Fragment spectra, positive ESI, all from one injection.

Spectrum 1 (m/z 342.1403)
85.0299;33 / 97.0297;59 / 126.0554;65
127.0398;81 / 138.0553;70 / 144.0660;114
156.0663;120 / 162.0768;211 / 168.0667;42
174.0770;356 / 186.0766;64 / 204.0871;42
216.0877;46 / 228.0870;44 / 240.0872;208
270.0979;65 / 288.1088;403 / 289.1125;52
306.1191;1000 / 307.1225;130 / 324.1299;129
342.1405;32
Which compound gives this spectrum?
Likely formula C12H23NO10 ([M+H]+, ion C12H24NO10+). (p = 0.97). Eluted at 0.2 min.

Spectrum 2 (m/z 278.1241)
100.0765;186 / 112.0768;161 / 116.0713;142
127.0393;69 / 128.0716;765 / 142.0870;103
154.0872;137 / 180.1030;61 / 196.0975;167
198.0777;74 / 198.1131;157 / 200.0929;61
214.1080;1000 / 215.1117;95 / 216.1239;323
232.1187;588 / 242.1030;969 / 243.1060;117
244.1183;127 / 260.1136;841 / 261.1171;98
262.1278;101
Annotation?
Likely formula C11H19NO7 ([M+H]+, ion C11H20NO7+). Class: Carboxylic acids and derivatives. (p = 0.98). Eluted at 0.3 min.
Ranked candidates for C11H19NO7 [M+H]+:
O=C(CN1CCCC1C(=O)O)C(O)C(O)C(O)CO 25%
O=C(O)C1CCCN1CC1(O)OCC(O)C(O)C1O 12%
N-(1-Deoxy-1-fructosyl)proline, O=C(O)C1CCCN1CC1(O)OC(CO)C(O)C1O 7%
O=C(O)C1CCCN1C1C(O)OC(CO)C(O)C1O 5%
none of these 51%

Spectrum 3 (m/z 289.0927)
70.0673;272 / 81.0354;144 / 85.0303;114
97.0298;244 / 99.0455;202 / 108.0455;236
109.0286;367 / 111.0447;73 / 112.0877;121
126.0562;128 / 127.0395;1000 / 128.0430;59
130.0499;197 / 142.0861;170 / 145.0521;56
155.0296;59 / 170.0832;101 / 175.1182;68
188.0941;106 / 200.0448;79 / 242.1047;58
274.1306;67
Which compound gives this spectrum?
Fragments: 127.0395 C6H7O3+, 111.0447 C6H7O2+, 109.0286 C6H5O2+, 99.0455 C5H7O2+, 97.0298 C5H5O2+. Composition C12H17O8+; not identified further. (p = 0.99). Eluted at 0.3 min.

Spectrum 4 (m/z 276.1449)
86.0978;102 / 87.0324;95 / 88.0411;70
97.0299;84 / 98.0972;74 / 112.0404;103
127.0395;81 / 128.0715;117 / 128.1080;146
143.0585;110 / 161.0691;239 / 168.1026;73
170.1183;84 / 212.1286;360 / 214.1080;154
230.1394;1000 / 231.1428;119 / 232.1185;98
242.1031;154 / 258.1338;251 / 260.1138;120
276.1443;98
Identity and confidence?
Fragment formulas: 258.1338 C12H20NO5+, 230.1394 C11H20NO4+, 212.1286 C11H18NO3+. Composition C12H22NO6+; not identified further. Class: Carboxylic acids and derivatives. (p = 1.00). Eluted at 0.4 min.

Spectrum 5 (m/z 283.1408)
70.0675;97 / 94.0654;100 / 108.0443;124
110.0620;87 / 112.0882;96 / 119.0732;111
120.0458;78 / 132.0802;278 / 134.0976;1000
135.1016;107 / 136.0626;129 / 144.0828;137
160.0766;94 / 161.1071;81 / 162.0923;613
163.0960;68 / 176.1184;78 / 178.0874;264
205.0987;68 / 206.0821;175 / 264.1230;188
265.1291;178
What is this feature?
Likely formula C12H18N4O4 ([M+H]+, ion C12H19N4O4+). Class: Carboxylic acids and derivatives. (p = 0.92). Eluted at 0.4 min.

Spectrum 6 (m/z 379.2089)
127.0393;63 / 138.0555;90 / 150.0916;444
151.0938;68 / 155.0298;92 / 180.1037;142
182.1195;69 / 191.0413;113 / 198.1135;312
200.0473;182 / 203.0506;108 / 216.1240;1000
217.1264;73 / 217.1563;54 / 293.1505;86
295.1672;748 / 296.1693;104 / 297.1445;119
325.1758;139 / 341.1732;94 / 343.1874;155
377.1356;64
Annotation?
Fragment formulas: 343.1874 C16H27N2O6+, 295.1672 C15H23N2O4+, 216.1240 C10H18NO4+, 198.1135 C10H16NO3+, 180.1037 C10H14NO2+, 150.0916 C9H12NO+. Likely formula C16H30N2O8 ([M+H]+, ion C16H31N2O8+). Class: Carboxylic acids and derivatives. (p = 0.95). Eluted at 0.6 min.
Ranked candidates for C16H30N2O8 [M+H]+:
CC(C)C(NC(=O)C(NCC(=O)C(O)C(O)C(O)CO)C(C)C)C(=O)O (in silico) 10%
CC(C)C(NC(=O)C(NCC1(O)OCC(O)C(O)C1O)C(C)C)C(=O)O (in silico) 4%
none of these 86%

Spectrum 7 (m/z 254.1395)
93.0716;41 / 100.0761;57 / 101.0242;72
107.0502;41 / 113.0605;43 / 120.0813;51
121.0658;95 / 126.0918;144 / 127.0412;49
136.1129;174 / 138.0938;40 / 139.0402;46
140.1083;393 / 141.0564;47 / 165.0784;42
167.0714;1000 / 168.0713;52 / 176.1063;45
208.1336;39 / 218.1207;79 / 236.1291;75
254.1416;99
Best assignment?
Peaks explained: 167.0714 C9H11O3+, 140.1083 C8H14NO+. Likely formula C13H19NO4 ([M+H]+, ion C13H20NO4+). (p = 0.91). Eluted at 0.6 min.

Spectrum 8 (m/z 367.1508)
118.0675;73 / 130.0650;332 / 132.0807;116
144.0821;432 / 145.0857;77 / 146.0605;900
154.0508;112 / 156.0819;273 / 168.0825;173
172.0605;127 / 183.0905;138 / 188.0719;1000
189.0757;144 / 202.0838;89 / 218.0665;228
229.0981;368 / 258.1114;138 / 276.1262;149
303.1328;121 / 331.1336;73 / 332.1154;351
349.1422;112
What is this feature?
Main product ions: 332.1154 C17H18NO6+, 229.0981 C13H13N2O2+, 188.0719 C11H10NO2+, 146.0605 C9H8NO+, 144.0821 C10H10N+, 130.0650 C9H8N+. [M+H]+ of C17H22N2O7. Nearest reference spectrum 1-beta-D-Glucopyranosyl-L-tryptophan, NC(Cc1cn(C2OC(CO)C(O)C(O)C2O)c2ccccc12)C(=O)O; the fit is partial, so an isomer is as likely. Eluted at 0.9 min.

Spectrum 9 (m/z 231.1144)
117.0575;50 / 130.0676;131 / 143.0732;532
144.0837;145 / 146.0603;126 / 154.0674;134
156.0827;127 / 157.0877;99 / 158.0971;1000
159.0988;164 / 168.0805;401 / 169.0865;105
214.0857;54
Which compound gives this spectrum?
Putatively Tetrahydroharman-3-carboxylic acid (C13H14N2O2, [M+H]+): CC1NC(C(=O)O)Cc2c1[nH]c1ccccc21. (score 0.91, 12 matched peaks). Eluted at 1.9 min.

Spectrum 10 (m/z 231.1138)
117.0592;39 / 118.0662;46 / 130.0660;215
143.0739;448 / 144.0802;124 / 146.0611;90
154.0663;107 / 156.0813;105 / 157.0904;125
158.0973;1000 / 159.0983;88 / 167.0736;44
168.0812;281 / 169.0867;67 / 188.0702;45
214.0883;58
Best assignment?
[M+H]+ of Tetrahydroharman-3-carboxylic acid (C13H14N2O2); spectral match. CC1NC(C(=O)O)Cc2c1[nH]c1ccccc21 Isomers are not excluded. Compound class: Alkaloids and derivatives > Harmala alkaloids. Eluted at 1.9 min.

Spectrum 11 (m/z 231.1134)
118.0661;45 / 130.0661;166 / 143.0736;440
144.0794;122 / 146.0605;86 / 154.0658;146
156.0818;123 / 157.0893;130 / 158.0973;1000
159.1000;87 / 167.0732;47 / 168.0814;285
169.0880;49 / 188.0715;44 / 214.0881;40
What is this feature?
Marker ions: 130.0661 indolylmethyl (quinolinium). [M+H]+ of Tetrahydroharman-3-carboxylic acid (C13H14N2O2); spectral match. CC1NC(C(=O)O)Cc2c1[nH]c1ccccc21. Compound class: Alkaloids and derivatives / Harmala alkaloids. Eluted at 2.0 min.

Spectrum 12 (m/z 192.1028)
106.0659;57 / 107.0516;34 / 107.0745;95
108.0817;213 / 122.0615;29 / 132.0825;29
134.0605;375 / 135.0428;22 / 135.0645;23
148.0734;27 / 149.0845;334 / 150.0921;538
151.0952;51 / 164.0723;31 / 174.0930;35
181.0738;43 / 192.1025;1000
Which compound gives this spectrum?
Composition C11H14NO2+; not identified further. (p = 1.00). Eluted at 2.7 min.

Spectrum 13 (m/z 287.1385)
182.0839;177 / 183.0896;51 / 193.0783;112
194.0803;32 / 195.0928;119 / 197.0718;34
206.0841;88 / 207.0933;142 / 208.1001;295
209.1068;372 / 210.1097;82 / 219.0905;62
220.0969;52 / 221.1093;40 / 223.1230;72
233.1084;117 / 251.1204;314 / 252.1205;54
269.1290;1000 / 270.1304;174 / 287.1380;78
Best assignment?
Likely formula C16H18N2O3 ([M+H]+, ion C16H19N2O3+). (p = 1.00). Eluted at 3.1 min.
Ranked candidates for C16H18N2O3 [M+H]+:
5-(9H-pyrido[3,4-b]indol-1-yl)pentane-1,2,5-triol, OCC(O)CCC(O)c1nccc2c1[nH]c1ccccc12 (in silico) 7%
CC(C(O)CO)C(O)c1nccc2c1[nH]c1ccccc12 (in silico) 5%
OCC(O)C(O)CCc1nccc2c1[nH]c1ccccc12 (in silico) 3%
none of these 85%

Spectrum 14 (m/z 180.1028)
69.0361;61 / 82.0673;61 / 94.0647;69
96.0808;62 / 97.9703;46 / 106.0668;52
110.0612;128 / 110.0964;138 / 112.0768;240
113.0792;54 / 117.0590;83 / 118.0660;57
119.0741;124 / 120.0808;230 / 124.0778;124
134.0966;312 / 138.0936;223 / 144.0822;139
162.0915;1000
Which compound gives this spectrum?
Likely formula C10H13NO2 ([M+H]+, ion C10H14NO2+). (p = 0.94). Eluted at 3.2 min.

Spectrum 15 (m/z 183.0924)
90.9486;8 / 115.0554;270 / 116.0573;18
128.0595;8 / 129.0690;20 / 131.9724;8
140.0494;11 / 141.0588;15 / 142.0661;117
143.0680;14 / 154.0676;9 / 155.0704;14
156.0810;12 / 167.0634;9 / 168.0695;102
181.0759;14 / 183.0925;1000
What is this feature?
Composition C12H11N2+; not identified further. Class: Harmala alkaloids. (p = 1.00). Eluted at 3.4 min.

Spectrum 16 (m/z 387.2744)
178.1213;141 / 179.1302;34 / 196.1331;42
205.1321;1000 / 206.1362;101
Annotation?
Composition C20H36N4NaO2+; not identified further. (p = 0.98). Eluted at 4.2 min.

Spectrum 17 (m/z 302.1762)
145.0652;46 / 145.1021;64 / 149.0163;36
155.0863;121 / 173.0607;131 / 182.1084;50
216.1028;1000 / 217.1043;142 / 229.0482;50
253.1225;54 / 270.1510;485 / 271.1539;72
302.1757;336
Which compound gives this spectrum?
The precursor loses CH4O (methanol) to 270.1510. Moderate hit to Spirotetramat BYI08330-enol, COC1CCC2(CC1)NC(=O)C(c1cc(C)ccc1C)=C2O; C18H23NO3 as [M+H]+. The formula is firmer than the structure. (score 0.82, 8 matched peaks). Eluted at 4.8 min.

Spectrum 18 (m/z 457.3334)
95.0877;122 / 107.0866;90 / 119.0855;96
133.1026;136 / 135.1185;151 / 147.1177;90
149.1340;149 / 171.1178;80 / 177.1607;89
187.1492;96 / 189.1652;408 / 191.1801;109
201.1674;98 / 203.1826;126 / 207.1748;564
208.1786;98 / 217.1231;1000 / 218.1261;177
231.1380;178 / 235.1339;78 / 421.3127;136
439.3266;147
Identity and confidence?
Peaks explained: 421.3127 C29H41O2+, 217.1231 C14H17O2+, 207.1748 C14H23O+, 189.1652 C14H21+, 149.1340 C11H17+, 135.1185 C10H15+. Likely formula C29H44O4 ([M+H]+, ion C29H45O4+). (p = 0.91). Eluted at 6.4 min.

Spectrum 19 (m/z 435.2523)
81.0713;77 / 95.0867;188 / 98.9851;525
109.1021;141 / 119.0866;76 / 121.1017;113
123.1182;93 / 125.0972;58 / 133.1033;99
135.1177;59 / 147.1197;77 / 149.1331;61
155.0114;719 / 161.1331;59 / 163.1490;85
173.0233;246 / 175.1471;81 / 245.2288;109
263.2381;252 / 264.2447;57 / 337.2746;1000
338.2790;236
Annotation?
Likely formula C21H39O7P ([M+H]+, ion C21H40O7P+). Class: Glycerophospholipids. (p = 0.91). Eluted at 7.2 min.

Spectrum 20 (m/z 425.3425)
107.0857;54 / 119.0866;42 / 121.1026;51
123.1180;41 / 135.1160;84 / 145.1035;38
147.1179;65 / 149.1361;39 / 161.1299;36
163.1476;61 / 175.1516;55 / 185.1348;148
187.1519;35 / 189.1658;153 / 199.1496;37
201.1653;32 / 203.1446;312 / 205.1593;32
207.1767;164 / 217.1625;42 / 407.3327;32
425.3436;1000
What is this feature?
Peaks explained: 203.1446 C14H19O+, 189.1658 C14H21+, 147.1179 C11H15+, 107.0857 C8H11+. Composition C29H45O2+; not identified further. (p = 1.00). Eluted at 7.2 min.

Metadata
Source given for the study: Homo sapiens
MS platform: maXis II
Study design: A demonstration dataset of food samples (meats, citrus, legumes, lettuces) plus NIST reference samples, analysed by LC-MS for foodomics. The runs cover different foods and no treatment design.
Sample: food description: Orange fruit; material: orange
Project: Foodomics - Workshop Dataset
Accession: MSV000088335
